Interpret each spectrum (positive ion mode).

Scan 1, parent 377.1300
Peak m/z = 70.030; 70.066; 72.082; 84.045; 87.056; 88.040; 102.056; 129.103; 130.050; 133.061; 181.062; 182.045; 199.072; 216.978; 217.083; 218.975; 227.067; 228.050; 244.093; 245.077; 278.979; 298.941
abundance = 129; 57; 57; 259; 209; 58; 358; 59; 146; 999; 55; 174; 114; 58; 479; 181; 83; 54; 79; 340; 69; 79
Likely formula C13H20N4O9 ([M+H]+, ion C13H21N4O9+). tR 42 s.
Chance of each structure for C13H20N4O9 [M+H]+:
46% Asp-Glu-Asn, NC(=O)CC(NC(=O)C(CCC(=O)O)NC(=O)C(N)CC(=O)O)C(=O)O
3% Glu-Asp-Asn, NC(=O)CC(NC(=O)C(CC(=O)O)NC(=O)C(N)CCC(=O)O)C(=O)O
51% something else
Peaks:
245.077 C9H13N2O6+
244.093 C9H14N3O5+
228.050 C9H10NO6+
227.067 C9H11N2O5+
217.083 C8H13N2O5+
199.072 C8H11N2O4+
182.045 C8H8NO4+
181.062 C8H9N2O3+
133.061 C4H9N2O3+
130.050 C5H8NO3+
129.103 C6H13N2O+
102.056 C4H8NO2+
88.040 C3H6NO2+
87.056 C3H7N2O+
84.045 C4H6NO+
72.082 C4H10N+
70.066 C4H8N+
70.030 C3H4NO+

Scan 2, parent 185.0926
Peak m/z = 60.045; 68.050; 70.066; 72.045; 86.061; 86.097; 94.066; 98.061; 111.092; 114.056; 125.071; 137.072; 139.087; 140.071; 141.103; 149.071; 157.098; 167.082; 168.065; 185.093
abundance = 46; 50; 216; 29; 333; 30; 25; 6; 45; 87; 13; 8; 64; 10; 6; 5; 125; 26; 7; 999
Composition C8H13N2O3+; not identified further. Class: Carboxylic acids and derivatives. tR 58 s.
Chance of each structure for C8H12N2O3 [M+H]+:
23% S,R,R-cyclo(Ala, OHPro), CC1N=C(O)C2CC(O)CN2C1=O
4% O=C1NC(CO)C(=O)N2CCCC12
73% something else
Peaks:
185.093 C8H13N2O3+ (precursor)
167.082 C8H11N2O2+
157.098 C7H13N2O2+
139.087 C7H11N2O+
114.056 C5H8NO2+
111.092 C6H11N2+
94.066 C6H8N+
86.097 C5H12N+
86.061 C4H8NO+
72.045 C3H6NO+
70.066 C4H8N+
68.050 C4H6N+
60.045 C2H6NO+

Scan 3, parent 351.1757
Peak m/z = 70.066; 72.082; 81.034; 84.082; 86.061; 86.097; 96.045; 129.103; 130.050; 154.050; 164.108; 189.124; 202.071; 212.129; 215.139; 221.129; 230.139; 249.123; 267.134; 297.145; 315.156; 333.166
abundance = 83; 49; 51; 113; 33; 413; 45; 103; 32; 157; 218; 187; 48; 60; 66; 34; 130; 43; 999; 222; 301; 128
Likely formula C14H26N2O8 ([M+H]+, ion C14H27N2O8+). Class: Carboxylic acids and derivatives. tR 59 s.
Chance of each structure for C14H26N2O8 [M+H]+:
10% CC(C)CC(NCC(=O)C(O)C(O)C(O)CO)C(=O)NCC(=O)O (in silico)
3% CC(C)CC(NC(C=O)C(O)C(O)C(O)CO)C(=O)NCC(=O)O (in silico)
87% something else
Peaks:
333.166 C14H25N2O7+
315.156 C14H23N2O6+
297.145 C14H21N2O5+
267.134 C13H19N2O4+
230.139 C11H20NO4+
215.139 C10H19N2O3+
212.129 C11H18NO3+
202.071 C8H12NO5+
189.124 C8H17N2O3+
164.108 C10H14NO+
154.050 C7H8NO3+
129.103 C6H13N2O+
96.045 C5H6NO+
86.097 C5H12N+
84.082 C5H10N+
81.034 C5H5O+
72.082 C4H10N+
70.066 C4H8N+

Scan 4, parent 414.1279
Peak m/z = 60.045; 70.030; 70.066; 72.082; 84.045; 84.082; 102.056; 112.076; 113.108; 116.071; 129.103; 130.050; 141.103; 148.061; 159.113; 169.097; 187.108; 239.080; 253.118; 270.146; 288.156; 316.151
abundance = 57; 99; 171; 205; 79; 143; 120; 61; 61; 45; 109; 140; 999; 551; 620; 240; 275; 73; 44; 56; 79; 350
Likely formula C13H24N3O10P ([M+H]+, ion C13H25N3O10P+). tR 60 s.
Chance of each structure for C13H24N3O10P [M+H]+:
21% CC(C)C(NC(=O)C(N)COP(=O)(O)O)C(=O)NC(CCC(=O)O)C(=O)O (in silico)
79% something else
Peaks:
316.151 C13H22N3O6+
288.156 C12H22N3O5+
270.146 C12H20N3O4+
253.118 C12H17N2O4+
239.080 C7H16N2O5P+
187.108 C8H15N2O3+
169.097 C8H13N2O2+
159.113 C7H15N2O2+
148.061 C5H10NO4+
141.103 C7H13N2O+
130.050 C5H8NO3+
129.103 C6H13N2O+
116.071 C5H10NO2+
113.108 C6H13N2+
112.076 C6H10NO+
102.056 C4H8NO2+
84.082 C5H10N+
84.045 C4H6NO+
72.082 C4H10N+
70.066 C4H8N+
70.030 C3H4NO+
60.045 C2H6NO+

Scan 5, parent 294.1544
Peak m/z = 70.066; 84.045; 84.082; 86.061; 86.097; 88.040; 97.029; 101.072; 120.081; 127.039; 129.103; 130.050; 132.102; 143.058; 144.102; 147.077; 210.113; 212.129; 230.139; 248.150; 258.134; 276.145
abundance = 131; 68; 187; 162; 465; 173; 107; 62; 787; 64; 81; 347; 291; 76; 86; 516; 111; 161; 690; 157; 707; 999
Likely formula C12H23NO7 ([M+H]+, ion C12H24NO7+). Class: Carboxylic acids and derivatives. tR 62 s.
Chance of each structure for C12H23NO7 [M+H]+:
7% CC(C)CC(NC(C=O)C(O)C(O)C(O)CO)C(=O)O
6% CC(C)CC(NCC(=O)C(O)C(O)C(O)CO)C(=O)O
87% something else
Peaks:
276.145 C12H22NO6+
258.134 C12H20NO5+
248.150 C11H22NO5+
230.139 C11H20NO4+
212.129 C11H18NO3+
210.113 C11H16NO3+
144.102 C7H14NO2+
132.102 C6H14NO2+
130.050 C5H8NO3+
127.039 C6H7O3+
120.081 C8H10N+
97.029 C5H5O2+
88.040 C3H6NO2+
86.097 C5H12N+
86.061 C4H8NO+
84.082 C5H10N+
84.045 C4H6NO+
70.066 C4H8N+

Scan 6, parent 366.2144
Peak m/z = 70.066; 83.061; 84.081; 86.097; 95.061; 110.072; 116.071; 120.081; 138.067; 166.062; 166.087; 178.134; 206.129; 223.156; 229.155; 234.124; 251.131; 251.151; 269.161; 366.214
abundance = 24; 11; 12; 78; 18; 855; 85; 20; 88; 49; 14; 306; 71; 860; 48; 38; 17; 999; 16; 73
Likely formula C17H27N5O4 ([M+H]+, ion C17H28N5O4+). Class: Carboxylic acids and derivatives. tR 63 s.
Chance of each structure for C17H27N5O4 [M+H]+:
44% CC(C)CC(NC(=O)C(N)Cc1cnc[nH]1)C(=O)N1CCCC1C(=O)O
16% CCC(C)C(NC(=O)C(N)Cc1cnc[nH]1)C(=O)N1CCCC1C(=O)O
40% something else
Peaks:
366.214 C17H28N5O4+ (precursor)
251.151 C12H19N4O2+
229.155 C11H21N2O3+
223.156 C11H19N4O+
206.129 C11H16N3O+
178.134 C10H16N3+
166.062 C7H8N3O2+
138.067 C6H8N3O+
116.071 C5H10NO2+
110.072 C5H8N3+
86.097 C5H12N+

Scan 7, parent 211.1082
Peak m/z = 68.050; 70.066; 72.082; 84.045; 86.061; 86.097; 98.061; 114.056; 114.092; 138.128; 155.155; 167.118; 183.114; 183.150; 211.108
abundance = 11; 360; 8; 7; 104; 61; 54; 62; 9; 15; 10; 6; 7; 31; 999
Likely formula C10H14N2O3 ([M+H]+, ion C10H15N2O3+). Class: Carboxylic acids and derivatives. tR 74 s.
Chance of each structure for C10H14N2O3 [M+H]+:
35% Cyclic-Pro-hyp, O=C1C2CC(O)CN2C(=O)C2CCCN12
65% something else
Peaks:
211.108 C10H15N2O3+ (precursor)
114.056 C5H8NO2+
98.061 C5H8NO+
86.097 C5H12N+
86.061 C4H8NO+
70.066 C4H8N+

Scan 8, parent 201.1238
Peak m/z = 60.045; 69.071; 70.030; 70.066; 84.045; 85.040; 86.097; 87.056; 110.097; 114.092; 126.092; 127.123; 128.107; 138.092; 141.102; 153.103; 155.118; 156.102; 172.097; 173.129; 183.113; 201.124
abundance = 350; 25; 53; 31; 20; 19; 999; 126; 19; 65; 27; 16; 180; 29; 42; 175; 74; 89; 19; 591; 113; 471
Composition C9H17N2O3+; not identified further. Class: Carboxylic acids and derivatives. May be an in-source fragment. tR 86 s.
Peaks:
201.124 C9H17N2O3+ (precursor)
183.113 C9H15N2O2+
173.129 C8H17N2O2+
156.102 C8H14NO2+
155.118 C8H15N2O+
153.103 C8H13N2O+
141.102 C7H13N2O+
128.107 C7H14NO+
114.092 C6H12NO+
87.056 C3H7N2O+
86.097 C5H12N+
70.030 C3H4NO+
60.045 C2H6NO+

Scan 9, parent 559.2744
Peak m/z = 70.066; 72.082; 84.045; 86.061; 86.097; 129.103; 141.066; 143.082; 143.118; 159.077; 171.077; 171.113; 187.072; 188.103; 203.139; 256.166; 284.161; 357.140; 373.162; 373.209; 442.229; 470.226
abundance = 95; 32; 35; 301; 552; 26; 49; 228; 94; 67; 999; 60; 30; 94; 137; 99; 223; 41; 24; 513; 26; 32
Likely formula C23H38N6O10 ([M+H]+, ion C23H39N6O10+). Class: Carboxylic acids and derivatives. tR 90 s.
Peaks:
284.161 C13H22N3O4+
256.166 C12H22N3O3+
203.139 C9H19N2O3+
188.103 C7H14N3O3+
171.113 C8H15N2O2+
171.077 C7H11N2O3+
159.077 C6H11N2O3+
143.118 C7H15N2O+
143.082 C6H11N2O2+
141.066 C6H9N2O2+
86.097 C5H12N+
86.061 C4H8NO+
70.066 C4H8N+

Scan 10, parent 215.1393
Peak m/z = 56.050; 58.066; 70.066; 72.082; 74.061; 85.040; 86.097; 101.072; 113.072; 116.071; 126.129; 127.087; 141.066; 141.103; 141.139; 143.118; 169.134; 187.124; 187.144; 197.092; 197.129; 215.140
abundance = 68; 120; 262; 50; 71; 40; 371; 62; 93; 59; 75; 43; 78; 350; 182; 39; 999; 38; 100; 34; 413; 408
Composition C10H19N2O3+; not identified further. tR 91 s.
Peaks:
215.140 C10H19N2O3+ (precursor)
197.129 C10H17N2O2+
187.144 C9H19N2O2+
169.134 C9H17N2O+
141.139 C8H17N2+
141.103 C7H13N2O+
141.066 C6H9N2O2+
127.087 C6H11N2O+
126.129 C8H16N+
116.071 C5H10NO2+
113.072 C5H9N2O+
101.072 C4H9N2O+
86.097 C5H12N+
85.040 C3H5N2O+
74.061 C3H8NO+
72.082 C4H10N+
70.066 C4H8N+
58.066 C3H8N+
56.050 C3H6N+

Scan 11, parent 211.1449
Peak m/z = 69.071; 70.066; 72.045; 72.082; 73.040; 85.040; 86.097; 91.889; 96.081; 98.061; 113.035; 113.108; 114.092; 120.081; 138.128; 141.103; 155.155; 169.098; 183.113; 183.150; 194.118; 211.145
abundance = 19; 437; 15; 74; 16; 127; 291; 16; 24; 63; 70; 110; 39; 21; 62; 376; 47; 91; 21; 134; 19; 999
Likely formula C11H18N2O2 ([M+H]+, ion C11H19N2O2+). Class: Carboxylic acids and derivatives. tR 94 s.
Chance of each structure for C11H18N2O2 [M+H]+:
22% Cyclo(proline-leucine), CC(C)CC1NC(=O)C2CCCN2C1=O
78% something else
Peaks:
211.145 C11H19N2O2+ (precursor)
194.118 C11H16NO2+
183.150 C10H19N2O+
183.113 C9H15N2O2+
169.098 C8H13N2O2+
155.155 C9H19N2+
141.103 C7H13N2O+
138.128 C9H16N+
120.081 C8H10N+
114.092 C6H12NO+
113.108 C6H13N2+
113.035 C4H5N2O2+
98.061 C5H8NO+
96.081 C6H10N+
86.097 C5H12N+
85.040 C3H5N2O+
72.082 C4H10N+
70.066 C4H8N+
69.071 C5H9+

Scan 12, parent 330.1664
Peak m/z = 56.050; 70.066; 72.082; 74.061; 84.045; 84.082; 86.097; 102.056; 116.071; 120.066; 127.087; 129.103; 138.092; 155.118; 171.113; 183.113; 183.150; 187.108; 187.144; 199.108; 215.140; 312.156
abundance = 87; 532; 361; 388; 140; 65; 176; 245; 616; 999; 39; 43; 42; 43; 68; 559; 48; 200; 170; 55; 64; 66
Likely formula C14H23N3O6 ([M+H]+, ion C14H24N3O6+). tR 102 s.
Peaks:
312.156 C14H22N3O5+
215.140 C10H19N2O3+
199.108 C9H15N2O3+
187.144 C9H19N2O2+
187.108 C8H15N2O3+
183.150 C10H19N2O+
183.113 C9H15N2O2+
171.113 C8H15N2O2+
155.118 C8H15N2O+
138.092 C8H12NO+
129.103 C6H13N2O+
120.066 C4H10NO3+
116.071 C5H10NO2+
102.056 C4H8NO2+
86.097 C5H12N+
84.082 C5H10N+
84.045 C4H6NO+
74.061 C3H8NO+
72.082 C4H10N+
70.066 C4H8N+
56.050 C3H6N+

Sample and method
Species: Bacteroides vulgatus
Instrument: Q Exactive
Study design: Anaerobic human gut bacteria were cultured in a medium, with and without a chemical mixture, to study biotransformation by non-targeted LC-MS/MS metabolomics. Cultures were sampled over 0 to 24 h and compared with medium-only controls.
Extract: methanol-water 1:1
Treatment: no chemical mixture (control)
Time: 0 h
Method: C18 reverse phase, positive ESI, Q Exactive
Strain: ATCC 8482
Study: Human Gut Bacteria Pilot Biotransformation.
